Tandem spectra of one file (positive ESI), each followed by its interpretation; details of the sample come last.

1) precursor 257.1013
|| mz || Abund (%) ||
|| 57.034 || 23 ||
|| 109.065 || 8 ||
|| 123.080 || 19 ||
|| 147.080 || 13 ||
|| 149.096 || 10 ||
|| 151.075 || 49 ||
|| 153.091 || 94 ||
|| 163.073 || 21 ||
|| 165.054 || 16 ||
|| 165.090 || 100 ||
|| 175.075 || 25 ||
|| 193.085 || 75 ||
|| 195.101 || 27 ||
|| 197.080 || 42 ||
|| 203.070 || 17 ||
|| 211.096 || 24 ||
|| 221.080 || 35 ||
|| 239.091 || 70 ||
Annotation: C12H17O6+; most likely C12H16O6 as [M+H]+. No structure assigned. (p = 0.90). Retention time: 3.3 min.

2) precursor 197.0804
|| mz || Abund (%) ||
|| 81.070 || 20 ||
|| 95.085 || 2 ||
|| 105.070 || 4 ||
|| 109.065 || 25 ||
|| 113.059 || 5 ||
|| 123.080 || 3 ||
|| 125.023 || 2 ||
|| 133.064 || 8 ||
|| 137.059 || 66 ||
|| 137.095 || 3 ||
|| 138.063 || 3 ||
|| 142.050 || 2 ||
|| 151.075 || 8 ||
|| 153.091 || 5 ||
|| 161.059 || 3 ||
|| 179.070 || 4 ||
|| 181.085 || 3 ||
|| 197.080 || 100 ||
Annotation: Fragment formulas: 137.059 C8H9O2+, 133.064 C9H9O+, 109.065 C7H9O+, 81.070 C6H9+. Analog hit: Terrein | CCCC1CC(=O)C(=O)C1=O | [M+H]+ | delta +42.0106 | +C2H2O. (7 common, 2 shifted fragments) So [M+H]+ of C10H12O4. The scaffold is a hypothesis. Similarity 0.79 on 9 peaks. Retention time: 3.2 min.

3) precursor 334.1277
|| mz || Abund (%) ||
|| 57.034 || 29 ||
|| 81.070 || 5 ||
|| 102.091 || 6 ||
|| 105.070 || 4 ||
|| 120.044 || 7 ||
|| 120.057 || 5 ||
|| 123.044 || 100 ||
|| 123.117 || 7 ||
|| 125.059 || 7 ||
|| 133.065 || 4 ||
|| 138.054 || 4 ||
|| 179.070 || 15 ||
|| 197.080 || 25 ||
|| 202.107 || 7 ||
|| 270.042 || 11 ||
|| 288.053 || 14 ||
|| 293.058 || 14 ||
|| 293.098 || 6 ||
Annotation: Best ion formula, uncertain: C17H20NO6+. (p = 0.85). Retention time: 3.1 min.

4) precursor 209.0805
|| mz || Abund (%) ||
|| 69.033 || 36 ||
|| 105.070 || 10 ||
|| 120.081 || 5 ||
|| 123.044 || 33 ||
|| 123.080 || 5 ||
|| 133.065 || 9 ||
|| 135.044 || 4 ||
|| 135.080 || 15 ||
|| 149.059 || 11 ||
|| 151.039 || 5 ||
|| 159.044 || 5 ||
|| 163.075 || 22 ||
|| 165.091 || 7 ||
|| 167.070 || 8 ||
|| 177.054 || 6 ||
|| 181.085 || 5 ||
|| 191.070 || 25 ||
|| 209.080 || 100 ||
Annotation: Main product ions: 191.070 C11H11O3+, 163.075 C10H11O2+, 123.044 C7H7O2+, 69.033 C4H5O+. The ion is best explained as C11H13O4+. Retention time: 3.4 min.

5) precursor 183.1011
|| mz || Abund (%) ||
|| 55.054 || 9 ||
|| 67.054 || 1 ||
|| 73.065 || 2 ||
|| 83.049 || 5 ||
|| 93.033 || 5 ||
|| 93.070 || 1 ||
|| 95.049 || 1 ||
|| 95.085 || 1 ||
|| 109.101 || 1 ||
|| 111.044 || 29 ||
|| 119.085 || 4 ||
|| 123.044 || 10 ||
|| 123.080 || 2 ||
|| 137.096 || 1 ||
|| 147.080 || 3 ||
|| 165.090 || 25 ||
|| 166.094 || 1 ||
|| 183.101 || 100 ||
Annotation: Fragment formulas: 165.090 C10H13O2+, 123.044 C7H7O2+, 111.044 C6H7O2+. Ion formula C10H15O3+; adduct and structure open. (p = 1.00). Retention time: 3.3 min.

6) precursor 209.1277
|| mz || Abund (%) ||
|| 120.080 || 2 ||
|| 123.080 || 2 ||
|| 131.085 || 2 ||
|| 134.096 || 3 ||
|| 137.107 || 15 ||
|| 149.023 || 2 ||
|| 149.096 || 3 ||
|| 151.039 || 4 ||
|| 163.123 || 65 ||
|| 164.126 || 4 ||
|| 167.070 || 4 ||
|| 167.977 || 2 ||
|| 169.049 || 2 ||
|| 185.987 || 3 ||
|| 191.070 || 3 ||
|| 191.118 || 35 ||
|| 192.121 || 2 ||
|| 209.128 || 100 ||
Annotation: Fragments: 191.118 C11H15N2O+, 163.123 C10H15N2+. Ion formula C11H17N2O2+; adduct and structure open. (p = 0.98). Retention time: 3.2 min.

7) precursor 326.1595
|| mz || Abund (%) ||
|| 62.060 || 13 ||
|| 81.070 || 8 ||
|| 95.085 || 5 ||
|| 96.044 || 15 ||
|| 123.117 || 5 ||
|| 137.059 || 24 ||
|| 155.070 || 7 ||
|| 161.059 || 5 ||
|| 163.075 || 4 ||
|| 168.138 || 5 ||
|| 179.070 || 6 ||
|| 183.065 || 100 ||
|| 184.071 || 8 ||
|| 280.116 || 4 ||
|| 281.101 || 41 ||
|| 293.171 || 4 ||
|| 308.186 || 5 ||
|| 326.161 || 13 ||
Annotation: Peaks explained: 281.101 C14H17O6+, 183.065 C9H11O4+, 137.059 C8H9O2+, 96.044 C5H6NO+, 81.070 C6H9+, 62.060 C2H8NO+. Ion formula C16H24NO6+; adduct and structure open. (p = 0.98). Retention time: 3.2 min.

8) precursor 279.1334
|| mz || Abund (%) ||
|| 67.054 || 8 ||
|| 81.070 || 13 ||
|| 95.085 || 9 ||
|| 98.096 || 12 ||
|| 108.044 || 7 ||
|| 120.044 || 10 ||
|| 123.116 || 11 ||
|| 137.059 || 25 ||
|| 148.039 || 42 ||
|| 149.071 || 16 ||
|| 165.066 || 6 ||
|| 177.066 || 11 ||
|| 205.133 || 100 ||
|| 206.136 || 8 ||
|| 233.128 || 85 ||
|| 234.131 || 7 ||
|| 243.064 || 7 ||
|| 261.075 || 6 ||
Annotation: Peaks explained: 233.128 C13H17N2O2+, 205.133 C12H17N2O+, 148.039 C8H6NO2+. Best ion formula, uncertain: C14H19N2O4+. (p = 0.69). Retention time: 3.2 min.

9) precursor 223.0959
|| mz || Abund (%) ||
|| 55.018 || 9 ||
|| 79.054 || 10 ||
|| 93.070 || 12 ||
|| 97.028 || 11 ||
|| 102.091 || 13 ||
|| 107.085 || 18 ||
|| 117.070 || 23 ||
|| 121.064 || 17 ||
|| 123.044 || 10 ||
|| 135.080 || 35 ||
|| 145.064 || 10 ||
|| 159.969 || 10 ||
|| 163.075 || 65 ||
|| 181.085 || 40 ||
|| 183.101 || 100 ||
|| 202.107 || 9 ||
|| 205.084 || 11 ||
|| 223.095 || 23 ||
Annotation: Fragment formulas: 181.085 C10H13O3+, 163.075 C10H11O2+, 135.080 C9H11O+. Ion formula C12H15O4+; adduct and structure open. (p = 1.00). Retention time: 3.2 min.

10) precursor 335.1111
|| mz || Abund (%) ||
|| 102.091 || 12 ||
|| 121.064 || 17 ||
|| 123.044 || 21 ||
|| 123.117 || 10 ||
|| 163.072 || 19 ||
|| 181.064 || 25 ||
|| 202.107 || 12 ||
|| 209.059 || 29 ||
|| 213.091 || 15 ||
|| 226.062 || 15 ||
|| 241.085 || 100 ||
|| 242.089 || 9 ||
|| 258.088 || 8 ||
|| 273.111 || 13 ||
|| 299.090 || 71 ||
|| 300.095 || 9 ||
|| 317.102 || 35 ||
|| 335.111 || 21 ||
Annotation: Assigned ions: 317.102 C17H17O6+, 299.090 C17H15O5+, 241.085 C15H13O3+, 209.059 C14H9O2+, 181.064 C13H9O+, 123.044 C7H7O2+. C17H19O7+; most likely C17H18O7 as [M+H]+. No structure assigned. (p = 0.94). Retention time: 3.3 min.

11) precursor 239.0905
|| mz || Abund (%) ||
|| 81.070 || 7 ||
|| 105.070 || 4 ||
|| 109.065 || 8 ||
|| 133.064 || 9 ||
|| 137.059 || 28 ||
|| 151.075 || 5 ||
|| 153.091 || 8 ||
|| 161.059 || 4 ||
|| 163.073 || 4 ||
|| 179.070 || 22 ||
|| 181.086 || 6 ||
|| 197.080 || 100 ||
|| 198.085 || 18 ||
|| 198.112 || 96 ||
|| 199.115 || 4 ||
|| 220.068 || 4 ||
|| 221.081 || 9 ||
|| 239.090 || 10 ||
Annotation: Main product ions: 197.080 C10H13O4+, 179.070 C10H11O3+, 137.059 C8H9O2+. C12H15O5+; most likely C12H14O5 as [M+H]+. No structure assigned. (p = 0.95). Retention time: 3.1 min.

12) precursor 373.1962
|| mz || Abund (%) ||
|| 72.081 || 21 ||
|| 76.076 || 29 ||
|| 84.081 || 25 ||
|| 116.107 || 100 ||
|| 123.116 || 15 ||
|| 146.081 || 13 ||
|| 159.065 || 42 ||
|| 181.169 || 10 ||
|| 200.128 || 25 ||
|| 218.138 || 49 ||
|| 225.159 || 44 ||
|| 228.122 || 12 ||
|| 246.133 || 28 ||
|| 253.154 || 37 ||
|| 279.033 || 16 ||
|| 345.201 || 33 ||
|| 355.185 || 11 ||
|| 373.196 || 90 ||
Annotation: Fragment formulas: 225.159 C12H21N2O2+, 218.138 C10H20NO4+, 159.065 C7H11O4+, 116.107 C6H14NO+. C17H29N2O7+; most likely C17H28N2O7 as [M+H]+. No structure assigned. (p = 0.81). Retention time: 3.1 min.

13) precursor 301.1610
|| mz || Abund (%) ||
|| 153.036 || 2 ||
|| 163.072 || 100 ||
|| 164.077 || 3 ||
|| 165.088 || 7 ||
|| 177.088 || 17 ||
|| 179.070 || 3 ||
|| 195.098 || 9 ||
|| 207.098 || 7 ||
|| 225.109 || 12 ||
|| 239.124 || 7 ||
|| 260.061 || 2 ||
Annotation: Main product ions: 239.124 C9H15N6O2+, 225.109 C8H13N6O2+, 207.098 C8H11N6O+, 195.098 C7H11N6O+, 165.088 C6H9N6+, 163.072 C6H7N6+. C11H21N6O4+; most likely C11H20N6O4 as [M+H]+. No structure assigned. (p = 0.94). Retention time: 3.4 min.
Structure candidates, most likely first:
COCNc1nc(N(CO)COC)nc(N(CO)COC)n1 as [M+H-H2O]+ (0.18)
COCNc1nc(NC(C)=O)nc(N(COC)COC)n1 as [M+H]+ (0.07)
COCN(CO)c1nc(NCO)nc(N(COC)COC)n1 as [M+H-H2O]+ (0.06)
COCNc1nc(N(C)COC)nc(N(C=O)COC)n1 as [M+H]+ (0.04)
none of these (0.65)

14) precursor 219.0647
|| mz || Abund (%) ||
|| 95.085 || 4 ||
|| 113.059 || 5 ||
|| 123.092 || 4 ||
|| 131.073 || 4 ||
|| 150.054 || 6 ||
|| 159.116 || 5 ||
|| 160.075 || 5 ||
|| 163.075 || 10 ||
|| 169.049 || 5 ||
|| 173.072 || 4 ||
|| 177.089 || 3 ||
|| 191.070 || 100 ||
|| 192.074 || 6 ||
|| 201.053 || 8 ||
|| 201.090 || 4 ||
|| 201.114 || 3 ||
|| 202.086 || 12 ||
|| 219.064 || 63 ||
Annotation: Main product ions: 191.070 C11H11O3+, 163.075 C10H11O2+. Ion formula C12H11O4+; adduct and structure open. (p = 0.93). Retention time: 3.2 min.

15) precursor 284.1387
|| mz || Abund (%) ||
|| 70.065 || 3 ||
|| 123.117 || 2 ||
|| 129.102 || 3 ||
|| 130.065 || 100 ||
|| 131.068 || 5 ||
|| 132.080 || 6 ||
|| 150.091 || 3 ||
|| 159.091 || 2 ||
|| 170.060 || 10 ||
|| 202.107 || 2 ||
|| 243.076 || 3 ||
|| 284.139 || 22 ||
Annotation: Assigned ions: 170.060 C11H8NO+, 130.065 C9H8N+. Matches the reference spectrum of cyclo(L-Trp-L-Pro). Formula C16H17N3O2, ion [M+H]+, structure O=C1NC(Cc2c[nH]c3ccccc23)C(=O)N2CCCC12. Belongs to Organic acids and derivatives > Carboxylic acids and derivatives. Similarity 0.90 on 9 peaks. Retention time: 3.3 min.

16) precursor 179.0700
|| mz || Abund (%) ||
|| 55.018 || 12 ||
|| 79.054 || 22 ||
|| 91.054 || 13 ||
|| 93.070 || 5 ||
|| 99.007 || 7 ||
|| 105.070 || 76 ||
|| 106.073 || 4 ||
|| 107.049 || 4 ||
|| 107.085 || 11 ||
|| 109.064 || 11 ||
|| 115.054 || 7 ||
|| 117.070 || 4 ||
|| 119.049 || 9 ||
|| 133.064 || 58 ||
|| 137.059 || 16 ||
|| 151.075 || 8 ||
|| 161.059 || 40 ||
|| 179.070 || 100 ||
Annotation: Peaks explained: 161.059 C10H9O2+, 137.059 C8H9O2+, 133.064 C9H9O+, 105.070 C8H9+, 91.054 C7H7+, 79.054 C6H7+. Ion formula C10H11O3+; adduct and structure open. (p = 1.00). Retention time: 3.2 min.

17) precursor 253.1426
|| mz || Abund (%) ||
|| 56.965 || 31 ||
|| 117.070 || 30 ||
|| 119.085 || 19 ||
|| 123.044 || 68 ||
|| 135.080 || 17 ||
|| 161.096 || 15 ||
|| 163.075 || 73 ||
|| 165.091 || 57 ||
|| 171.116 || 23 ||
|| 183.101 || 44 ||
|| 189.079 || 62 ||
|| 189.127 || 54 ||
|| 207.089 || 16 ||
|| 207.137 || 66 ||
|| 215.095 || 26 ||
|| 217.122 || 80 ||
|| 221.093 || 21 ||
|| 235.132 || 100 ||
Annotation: Assigned ions: 235.132 C14H19O3+, 217.122 C14H17O2+, 163.075 C10H11O2+. C14H21O4+; most likely C14H20O4 as [M+H]+. No structure assigned. (p = 0.84). Retention time: 3.5 min.

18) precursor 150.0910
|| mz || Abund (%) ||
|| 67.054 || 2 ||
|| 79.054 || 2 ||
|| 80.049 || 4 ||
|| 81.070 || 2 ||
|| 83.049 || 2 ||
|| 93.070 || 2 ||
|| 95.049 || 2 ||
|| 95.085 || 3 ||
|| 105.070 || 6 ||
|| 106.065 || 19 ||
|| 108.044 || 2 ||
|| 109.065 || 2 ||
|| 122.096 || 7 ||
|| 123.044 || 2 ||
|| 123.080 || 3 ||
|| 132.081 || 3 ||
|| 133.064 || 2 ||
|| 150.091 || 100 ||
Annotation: Ion formula C9H12NO+; adduct and structure open. (p = 1.00). Retention time: 3.1 min.

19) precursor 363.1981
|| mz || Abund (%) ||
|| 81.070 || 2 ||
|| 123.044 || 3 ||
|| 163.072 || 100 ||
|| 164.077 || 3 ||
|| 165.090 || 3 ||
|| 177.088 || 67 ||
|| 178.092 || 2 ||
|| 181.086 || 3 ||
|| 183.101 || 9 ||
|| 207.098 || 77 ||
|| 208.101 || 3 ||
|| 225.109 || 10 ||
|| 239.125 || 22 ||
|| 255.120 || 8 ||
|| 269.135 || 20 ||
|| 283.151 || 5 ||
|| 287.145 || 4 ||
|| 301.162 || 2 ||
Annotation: Fragment formulas: 283.151 C11H19N6O3+, 269.135 C10H17N6O3+, 177.088 C7H9N6+, 163.072 C6H7N6+. C13H27N6O6+; most likely C13H26N6O6 as [M+H]+. No structure assigned. Class: Organonitrogen compounds. (p = 0.94). Retention time: 3.4 min.
Structure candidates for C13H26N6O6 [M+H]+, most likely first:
COCN(CO)c1nc(N(CO)COC)nc(N(COC)COC)n1 (0.46)
COCN(COC)c1nc(N(CO)CO)nc(N(COC)COC)n1 (0.23)
none of these (0.31)

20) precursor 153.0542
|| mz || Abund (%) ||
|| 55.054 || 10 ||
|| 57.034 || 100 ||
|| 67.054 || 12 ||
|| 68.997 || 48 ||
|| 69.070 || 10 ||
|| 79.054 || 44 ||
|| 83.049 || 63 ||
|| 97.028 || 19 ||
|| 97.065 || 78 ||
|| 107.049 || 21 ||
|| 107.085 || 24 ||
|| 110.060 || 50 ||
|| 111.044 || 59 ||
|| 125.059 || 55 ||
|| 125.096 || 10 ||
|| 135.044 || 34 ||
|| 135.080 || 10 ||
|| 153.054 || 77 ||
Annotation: Assigned ions: 125.059 C7H9O2+, 111.044 C6H7O2+, 97.065 C6H9O+, 83.049 C5H7O+, 68.997 C3HO2+, 57.034 C3H5O+. Ion formula C8H9O3+; adduct and structure open. (p = 1.00). Retention time: 3.3 min.

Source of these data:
Species: Alternaria
Instrument: Q Exactive
Extract: ethyl acetate
Time: 3 weeks
Material: fungal culture extract
Method: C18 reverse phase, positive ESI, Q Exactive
Study: Chemical and Genetic Fungal Diversity
Tags: LCMS, ALTERNARIA
